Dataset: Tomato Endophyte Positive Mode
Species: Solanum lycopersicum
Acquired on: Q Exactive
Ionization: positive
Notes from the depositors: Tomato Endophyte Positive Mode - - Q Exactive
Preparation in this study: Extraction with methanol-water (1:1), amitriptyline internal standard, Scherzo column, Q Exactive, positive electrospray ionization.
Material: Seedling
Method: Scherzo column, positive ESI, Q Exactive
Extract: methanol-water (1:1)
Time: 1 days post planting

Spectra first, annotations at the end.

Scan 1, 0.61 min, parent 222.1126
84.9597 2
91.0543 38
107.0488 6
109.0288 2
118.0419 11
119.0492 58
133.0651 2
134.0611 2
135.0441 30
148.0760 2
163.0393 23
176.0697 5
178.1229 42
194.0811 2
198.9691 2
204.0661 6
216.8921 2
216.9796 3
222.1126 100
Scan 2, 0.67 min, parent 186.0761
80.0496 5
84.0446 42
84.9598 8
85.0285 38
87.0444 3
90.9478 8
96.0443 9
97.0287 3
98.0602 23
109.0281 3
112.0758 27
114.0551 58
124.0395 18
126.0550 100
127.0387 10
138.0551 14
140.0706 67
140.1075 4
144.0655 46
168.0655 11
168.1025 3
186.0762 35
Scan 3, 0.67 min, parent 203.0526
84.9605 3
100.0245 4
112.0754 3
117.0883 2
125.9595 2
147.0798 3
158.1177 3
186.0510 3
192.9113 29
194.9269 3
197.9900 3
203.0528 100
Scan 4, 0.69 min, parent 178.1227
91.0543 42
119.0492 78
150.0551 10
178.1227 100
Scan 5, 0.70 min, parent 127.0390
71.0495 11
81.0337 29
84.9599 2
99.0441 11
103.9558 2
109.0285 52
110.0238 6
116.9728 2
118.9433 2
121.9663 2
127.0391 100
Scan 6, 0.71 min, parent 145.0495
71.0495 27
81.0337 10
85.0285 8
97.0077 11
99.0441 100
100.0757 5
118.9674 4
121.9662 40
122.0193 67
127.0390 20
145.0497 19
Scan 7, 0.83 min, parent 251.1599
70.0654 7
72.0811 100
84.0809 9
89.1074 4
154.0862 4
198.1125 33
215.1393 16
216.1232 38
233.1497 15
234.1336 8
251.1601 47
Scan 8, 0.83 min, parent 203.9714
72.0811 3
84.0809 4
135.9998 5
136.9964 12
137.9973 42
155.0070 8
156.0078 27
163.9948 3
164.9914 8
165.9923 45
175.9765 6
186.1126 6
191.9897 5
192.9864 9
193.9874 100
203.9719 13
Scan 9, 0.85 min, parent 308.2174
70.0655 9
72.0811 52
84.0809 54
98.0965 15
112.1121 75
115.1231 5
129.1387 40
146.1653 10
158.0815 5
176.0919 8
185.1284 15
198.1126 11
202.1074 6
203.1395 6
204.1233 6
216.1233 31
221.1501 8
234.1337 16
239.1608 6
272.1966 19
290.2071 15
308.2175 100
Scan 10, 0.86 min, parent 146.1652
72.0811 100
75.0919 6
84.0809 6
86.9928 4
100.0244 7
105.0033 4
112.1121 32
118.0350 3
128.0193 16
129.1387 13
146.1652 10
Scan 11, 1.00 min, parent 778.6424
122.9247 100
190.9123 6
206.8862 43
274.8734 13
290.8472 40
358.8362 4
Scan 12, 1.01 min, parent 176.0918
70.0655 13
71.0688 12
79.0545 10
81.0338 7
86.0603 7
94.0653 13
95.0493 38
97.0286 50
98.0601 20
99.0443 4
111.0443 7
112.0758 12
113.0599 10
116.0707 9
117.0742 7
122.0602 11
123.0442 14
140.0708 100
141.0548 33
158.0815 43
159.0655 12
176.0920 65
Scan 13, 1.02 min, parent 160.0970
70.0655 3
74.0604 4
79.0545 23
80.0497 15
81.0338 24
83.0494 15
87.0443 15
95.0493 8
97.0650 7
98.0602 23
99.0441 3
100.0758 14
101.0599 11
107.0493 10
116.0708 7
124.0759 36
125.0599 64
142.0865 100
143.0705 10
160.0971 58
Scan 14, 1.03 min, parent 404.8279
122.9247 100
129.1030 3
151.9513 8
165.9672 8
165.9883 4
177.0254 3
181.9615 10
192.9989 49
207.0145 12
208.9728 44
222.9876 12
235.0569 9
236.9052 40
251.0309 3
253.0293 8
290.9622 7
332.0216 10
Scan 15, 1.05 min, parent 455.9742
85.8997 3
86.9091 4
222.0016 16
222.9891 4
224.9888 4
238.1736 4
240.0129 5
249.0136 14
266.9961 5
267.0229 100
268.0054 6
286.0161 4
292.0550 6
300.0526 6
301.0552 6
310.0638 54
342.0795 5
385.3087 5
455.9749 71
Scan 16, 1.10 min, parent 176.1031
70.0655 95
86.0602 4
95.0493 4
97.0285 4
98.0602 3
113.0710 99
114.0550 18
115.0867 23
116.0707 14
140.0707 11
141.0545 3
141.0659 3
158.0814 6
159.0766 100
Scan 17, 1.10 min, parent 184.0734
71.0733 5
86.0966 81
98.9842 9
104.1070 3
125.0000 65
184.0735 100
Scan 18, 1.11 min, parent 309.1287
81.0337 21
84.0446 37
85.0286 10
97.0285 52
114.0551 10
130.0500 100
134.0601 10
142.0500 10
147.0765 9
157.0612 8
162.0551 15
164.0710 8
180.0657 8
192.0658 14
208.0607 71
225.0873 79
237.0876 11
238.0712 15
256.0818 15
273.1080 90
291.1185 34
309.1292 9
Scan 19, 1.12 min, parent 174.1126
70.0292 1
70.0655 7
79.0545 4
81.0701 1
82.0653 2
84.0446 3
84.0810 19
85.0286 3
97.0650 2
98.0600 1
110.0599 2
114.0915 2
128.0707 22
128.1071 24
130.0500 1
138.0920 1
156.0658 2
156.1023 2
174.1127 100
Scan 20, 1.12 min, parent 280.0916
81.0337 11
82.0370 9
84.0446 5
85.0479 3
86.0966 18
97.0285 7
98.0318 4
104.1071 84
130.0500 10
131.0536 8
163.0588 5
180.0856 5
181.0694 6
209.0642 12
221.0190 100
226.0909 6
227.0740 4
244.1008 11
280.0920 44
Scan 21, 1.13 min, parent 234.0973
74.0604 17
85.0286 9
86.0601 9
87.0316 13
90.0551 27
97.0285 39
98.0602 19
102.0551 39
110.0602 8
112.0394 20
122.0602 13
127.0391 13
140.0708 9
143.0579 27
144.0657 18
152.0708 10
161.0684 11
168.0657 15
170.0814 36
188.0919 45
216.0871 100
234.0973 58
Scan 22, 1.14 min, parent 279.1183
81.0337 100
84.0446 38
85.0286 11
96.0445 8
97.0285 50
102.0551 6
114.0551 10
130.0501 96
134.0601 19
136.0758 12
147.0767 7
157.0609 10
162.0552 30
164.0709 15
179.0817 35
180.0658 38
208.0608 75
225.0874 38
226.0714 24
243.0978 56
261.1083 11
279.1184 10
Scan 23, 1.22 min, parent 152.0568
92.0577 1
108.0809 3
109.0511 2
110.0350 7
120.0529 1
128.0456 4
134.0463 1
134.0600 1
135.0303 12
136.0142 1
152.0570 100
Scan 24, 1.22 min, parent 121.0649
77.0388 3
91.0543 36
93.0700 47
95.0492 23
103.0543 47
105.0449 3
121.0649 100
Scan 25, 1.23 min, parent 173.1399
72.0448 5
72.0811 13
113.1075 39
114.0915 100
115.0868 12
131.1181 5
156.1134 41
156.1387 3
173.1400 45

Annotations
1 (222.1126): Ion formula C12H16NO3+; adduct and structure open.
Assigned peaks: 91.0543 C7H7+; 107.0488 C7H7O+; 118.0419 C8H6O+•; 119.0492 C8H7O+; 135.0441 C8H7O2+ (C4H9NO lost); 163.0393 C9H7O3+ (C3H9N lost); 178.1229 C11H16NO+ (CO2 lost); 222.1126 precursor
2 (186.0761): Ion formula C8H12NO4+; adduct and structure open.
Assigned peaks: 80.0496 C5H6N+; 84.0446 C4H6NO+; 85.0285 C4H5O2+; 96.0443 C5H6NO+ (C3H6O3 lost); 98.0602 C5H8NO+ (C3H4O3 lost); 112.0758 C6H10NO+ (C2H2O3 lost); 114.0551 C5H8NO2+ (C3H4O2 lost); 124.0395 C6H6NO2+ (C2H6O2 lost); 126.0550 C6H8NO2+ (C2H4O2 lost); 127.0387 C6H7O3+ (C2H5NO lost); 138.0551 C7H8NO2+ (CH4O2 lost); 140.0706 C7H10NO2+ (CH2O2 lost); 144.0655 C6H10NO3+ (C2H2O lost); 168.0655 C8H10NO3+ (H2O lost); 186.0762 precursor
3 (203.0526): No confident match or formula.
4 (178.1227): Ion formula C11H16NO+; adduct and structure open.
Possible structures for C11H16NO [M]+ (probability): 12% [(E)-2-(4-hydroxyphenyl)ethenyl]-trimethylazanium, C[N+](C)(C)C=Cc1ccc(O)cc1; 10% trimethyl(phenacyl)azanium, C[N+](C)(C)CC(=O)c1ccccc1; 6% trimethyl-(4-methylbenzoyl)azanium, Cc1ccc(C(=O)[N+](C)(C)C)cc1; 5% (2-formylphenyl)methyl-trimethylazanium, C[N+](C)(C)Cc1ccccc1C=O; 67% other
Assigned peaks: 91.0543 C7H7+ (C4H9NO lost); 119.0492 C8H7O+ (C3H9N lost); 178.1227 precursor
5 (127.0390): Ion formula C6H7O3+; adduct and structure open.
Assigned peaks: 71.0495 C4H7O+ (C2O2 lost); 81.0337 C5H5O+ (CH2O2 lost); 99.0441 C5H7O2+ (CO lost); 109.0285 C6H5O2+ (H2O lost); 127.0391 precursor
6 (145.0495): Ion formula C6H9O4+; adduct and structure open. Another ion of the same compound would help confirm this.
Assigned peaks: 71.0495 C4H7O+ (C2H2O3 lost); 81.0337 C5H5O+ (CH2O2 + H2O lost); 85.0285 C4H5O2+ (C2H4O2 lost); 99.0441 C5H7O2+ (CH2O2 lost); 127.0390 C6H7O3+ (H2O lost); 145.0497 precursor
7 (251.1599): Ion C10H23N2O5+, likely [M+H]+ of C10H22N2O5; structure open.
Possible structures for C10H22N2O5 [M+H]+ (probability): 5% NCCCCNCC(=O)C(O)C(O)C(O)CO (in silico); 4% NCCCCNC1C(O)OC(CO)C(O)C1O (in silico); 4% NCCCCNCC1(O)OC(CO)C(O)C1O (in silico); 3% NCCCCNC(C=O)C(O)C(O)C(O)CO (in silico); 84% other
Assigned peaks: 70.0654 C4H8N+; 72.0811 C4H10N+; 84.0809 C5H10N+; 154.0862 C8H12NO2+ (C2H11NO3 lost); 198.1125 C10H16NO3+ (2 H2O + NH3 lost); 215.1393 C10H19N2O3+ (2 H2O lost); 216.1232 C10H18NO4+ (H2O + NH3 lost); 233.1497 C10H21N2O4+ (H2O lost); 234.1336 C10H20NO5+ (NH3 lost); 251.1601 precursor
8 (203.9714): No confident match or formula.
9 (308.2174): Ion C13H30N3O5+, likely [M+H]+ of C13H29N3O5; structure open.
Assigned peaks: 70.0655 C4H8N+; 72.0811 C4H10N+; 84.0809 C5H10N+; 98.0965 C6H12N+; 112.1121 C7H14N+; 115.1231 C6H15N2+; 129.1387 C7H17N2+; 146.1653 C7H20N3+; 158.0815 C7H12NO3+; 176.0919 C7H14NO4+; 198.1126 C10H16NO3+; 203.1395 C9H19N2O3+; 204.1233 C9H18NO4+; 216.1233 C10H18NO4+ (C3H12N2O lost); 221.1501 C9H21N2O4+ (C4H9NO lost); 234.1337 C10H20NO5+ (C3H10N2 lost); 239.1608 C9H23N2O5+ (C4H7N lost); 272.1966 C13H26N3O3+ (2 H2O lost); 290.2071 C13H28N3O4+ (H2O lost); 308.2175 precursor
10 (146.1652): Level 2: spermidine | C7H19N3 | [M+H]+ | NCCCCNCCCN.
Assigned peaks: 72.0811 C4H10N+ (C3H10N2 lost); 75.0919 C3H11N2+ (C4H9N lost); 129.1387 C7H17N2+ (NH3 lost); 146.1652 precursor
11 (778.6424): Not annotated.
12 (176.0918): Ion C7H14NO4+, likely [M+H]+ of C7H13NO4; structure open.
Possible structures for C7H13NO4 [M+H]+ (probability): 7% Calistegin B2, OC1C2CCC(O)(N2)C(O)C1O; 6% 3,5-dihydroxy-7-iminoheptanoic acid, N=CCC(O)CC(O)CC(=O)O; 87% other
Assigned peaks: 70.0655 C4H8N+; 79.0545 C6H7+ (CH7NO4 lost); 81.0338 C5H5O+ (C2H9NO3 lost); 86.0603 C4H8NO+ (C3H6O3 lost); 94.0653 C6H8N+ (CH6O4 lost); 95.0493 C6H7O+ (CH7NO3 lost); 97.0286 C5H5O2+ (C2H9NO2 lost); 98.0601 C5H8NO+ (C2H6O3 lost); 111.0443 C6H7O2+ (CH7NO2 lost); 112.0758 C6H10NO+ (CH2O2 + H2O lost); 113.0599 C6H9O2+ (CH5NO2 lost); 116.0707 C5H10NO2+ (C2H4O2 lost); 122.0602 C7H8NO+ (3 H2O lost); 123.0442 C7H7O2+ (2 H2O + NH3 lost); 140.0708 C7H10NO2+ (2 H2O lost); 141.0548 C7H9O3+ (H2O + NH3 lost); 158.0815 C7H12NO3+ (H2O lost); 159.0655 C7H11O4+ (NH3 lost); 176.0920 precursor
13 (160.0970): Ion formula C7H14NO3+; adduct and structure open.
Assigned peaks: 74.0604 C3H8NO+ (C4H6O2 lost); 79.0545 C6H7+ (CH7NO3 lost); 80.0497 C5H6N+ (C2H8O3 lost); 81.0338 C5H5O+ (C2H9NO2 lost); 83.0494 C5H7O+ (C2H7NO2 lost); 87.0443 C4H7O2+ (C3H7NO lost); 95.0493 C6H7O+ (CH7NO2 lost); 97.0650 C6H9O+ (CH5NO2 lost); 98.0602 C5H8NO+ (C2H6O2 lost); 100.0758 C5H10NO+ (C2H4O2 lost); 101.0599 C5H9O2+ (C2H5NO lost); 107.0493 C7H7O+ (2 H2O + NH3 lost); 116.0708 C5H10NO2+ (C2H4O lost); 124.0759 C7H10NO+ (2 H2O lost); 125.0599 C7H9O2+ (H2O + NH3 lost); 142.0865 C7H12NO2+ (H2O lost); 143.0705 C7H11O3+ (NH3 lost); 160.0971 precursor
14 (404.8279): No annotation.
15 (455.9742): Not annotated.
16 (176.1031): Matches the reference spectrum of Citrulline. Formula C6H13N3O3, ion [M+H]+, structure NC(=O)NCCCC(N)C(=O)O.
Assigned peaks: 70.0655 C4H8N+; 86.0602 C4H8NO+ (C2H6N2O2 lost); 113.0710 C5H9N2O+ (CH5NO2 lost); 114.0550 C5H8NO2+ (CH6N2O lost); 115.0867 C5H11N2O+ (CH3NO2 lost); 116.0707 C5H10NO2+ (CH4N2O lost); 141.0659 C6H9N2O2+ (H2O + NH3 lost); 159.0766 C6H11N2O3+ (NH3 lost)
17 (184.0734): Phosphocholine, C5H15NO4P, [M]+, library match (level 2). SMILES C(COP(=O)(O)O)[N+](C)(C)C.
Assigned peaks: 86.0966 C5H12N+ (H3PO4 lost); 98.9842 H4O4P+ (C5H11N lost); 104.1070 C5H14NO+ choline; 125.0000 C2H6O4P+ (C3H9N lost); 184.0735 precursor
18 (309.1287): Ion C11H21N2O8+, likely [M+H]+ of C11H20N2O8; structure open.
Possible structures for C11H20N2O8 [M+H]+ (probability): 45% NC(=O)CCC(NCC(=O)C(O)C(O)C(O)CO)C(=O)O; 3% NC(=O)CCC(NC(C=O)C(O)C(O)C(O)CO)C(=O)O (in silico); 52% other
Assigned peaks: 81.0337 C5H5O+; 84.0446 C4H6NO+; 85.0286 C4H5O2+; 97.0285 C5H5O2+; 114.0551 C5H8NO2+; 130.0500 C5H8NO3+; 134.0601 C8H8NO+; 142.0500 C6H8NO3+; 147.0765 C5H11N2O3+; 157.0612 C6H9N2O3+; 162.0551 C9H8NO2+; 164.0710 C9H10NO2+; 180.0657 C9H10NO3+; 192.0658 C10H10NO3+; 208.0607 C10H10NO4+; 225.0873 C10H13N2O4+ (CH8O4 lost); 237.0876 C11H13N2O4+ (H8O4 lost); 238.0712 C11H12NO5+ (H9NO3 lost); 256.0818 C11H14NO6+ (2 H2O + NH3 lost); 273.1080 C11H17N2O6+ (2 H2O lost); 291.1185 C11H19N2O7+ (H2O lost); 309.1292 precursor
19 (174.1126): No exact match. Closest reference: a known compound, CC(O)CNC(C)C(=O)O ([M+H]+ 148.0968), shifted by +26.0157 (+C2H2). (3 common, 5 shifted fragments) That gives C8H15NO3 ([M+H]+). The formula is firmer than the structure.
Assigned peaks: 70.0655 C4H8N+; 84.0446 C4H6NO+ (C4H10O2 lost); 84.0810 C5H10N+ (C3H6O3 lost); 110.0599 C6H8NO+ (C2H8O2 lost); 114.0915 C6H12NO+ (C2H4O2 lost); 128.0707 C6H10NO2+ (C2H6O lost); 128.1071 C7H14NO+ (CH2O2 lost); 130.0500 C5H8NO3+ (C3H8 lost); 156.1023 C8H14NO2+ (H2O lost); 174.1127 precursor
20 (280.0916): C8H20NO6P, seen as [M+Na]+; assigned to Glycero-3-phosphocholine, C[N+](C)(C)CCOP(=O)([O-])OCC(O)CO.
Possible structures for C8H20NO6P [M+Na]+ (probability): 93% Glycero-3-phosphocholine, C[N+](C)(C)CCOP(=O)([O-])OCC(O)CO; 7% other
Assigned peaks: 81.0337 C5H5O+; 84.0446 C4H6NO+; 86.0966 C5H12N+; 97.0285 C5H5O2+; 104.1071 C5H14NO+ choline; 130.0500 C5H8NO3+; 221.0190 C5H11NaO6P+ (C3H9N lost); 280.0920 precursor
21 (234.0973): Ion formula C9H16NO6+; adduct and structure open.
Assigned peaks: 74.0604 C3H8NO+; 85.0286 C4H5O2+; 86.0601 C4H8NO+; 90.0551 C3H8NO2+; 97.0285 C5H5O2+; 98.0602 C5H8NO+; 102.0551 C4H8NO2+; 110.0602 C6H8NO+; 112.0394 C5H6NO2+; 122.0602 C7H8NO+; 127.0391 C6H7O3+; 140.0708 C7H10NO2+ (C2H6O4 lost); 144.0657 C6H10NO3+ (C3H6O3 lost); 152.0708 C8H10NO2+ (CH6O4 lost); 168.0657 C8H10NO3+ (CH6O3 lost); 170.0814 C8H12NO3+ (CH2O2 + H2O lost); 188.0919 C8H14NO4+ (CH2O2 lost); 216.0871 C9H14NO5+ (H2O lost); 234.0973 precursor
22 (279.1183): Ion C10H19N2O7+, likely [M+H]+ of C10H18N2O7; structure open.
Assigned peaks: 81.0337 C5H5O+; 84.0446 C4H6NO+; 85.0286 C4H5O2+; 96.0445 C5H6NO+; 97.0285 C5H5O2+; 102.0551 C4H8NO2+; 114.0551 C5H8NO2+; 130.0501 C5H8NO3+; 134.0601 C8H8NO+; 136.0758 C8H10NO+; 147.0767 C5H11N2O3+; 157.0609 C6H9N2O3+; 162.0552 C9H8NO2+; 164.0709 C9H10NO2+; 179.0817 C9H11N2O2+; 180.0658 C9H10NO3+ (CH9NO4 lost); 208.0608 C10H10NO4+ (H9NO3 lost); 225.0874 C10H13N2O4+ (3 H2O lost); 226.0714 C10H12NO5+ (2 H2O + NH3 lost); 243.0978 C10H15N2O5+ (2 H2O lost); 261.1083 C10H17N2O6+ (H2O lost); 279.1184 precursor
23 (152.0568): C5H5N5O, seen as [M+H]+. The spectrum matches guanine, Nc1nc(O)c2[nH]cnc2n1 (MSI level 2).
Assigned peaks: 109.0511 C4H5N4+ (HNCO lost); 110.0350 C4H4N3O+ (CH2N2 lost); 134.0463 C5H4N5+ (H2O lost); 135.0303 C5H3N4O+ (NH3 lost); 152.0570 precursor
24 (121.0649): Ion formula C8H9O+; adduct and structure open.
Assigned peaks: 77.0388 C6H5+ (C2H4O lost); 91.0543 C7H7+ (CH2O lost); 93.0700 C7H9+ (CO lost); 95.0492 C6H7O+ (C2H2 lost); 103.0543 C8H7+ (H2O lost); 121.0649 precursor
25 (173.1399): Neutral formula C7H16N4O ([M+H]+); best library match Acetylagmatine, SMILES CC(=O)NCCCCN=C(N)N.
Assigned peaks: 113.1075 C6H13N2+ (CH4N2O lost); 114.0915 C6H12NO+ (CH5N3 lost); 115.0868 C5H11N2O+ (C2H6N2 lost); 131.1181 C6H15N2O+ (CH2N2 lost); 156.1134 C7H14N3O+ (NH3 lost); 173.1400 precursor
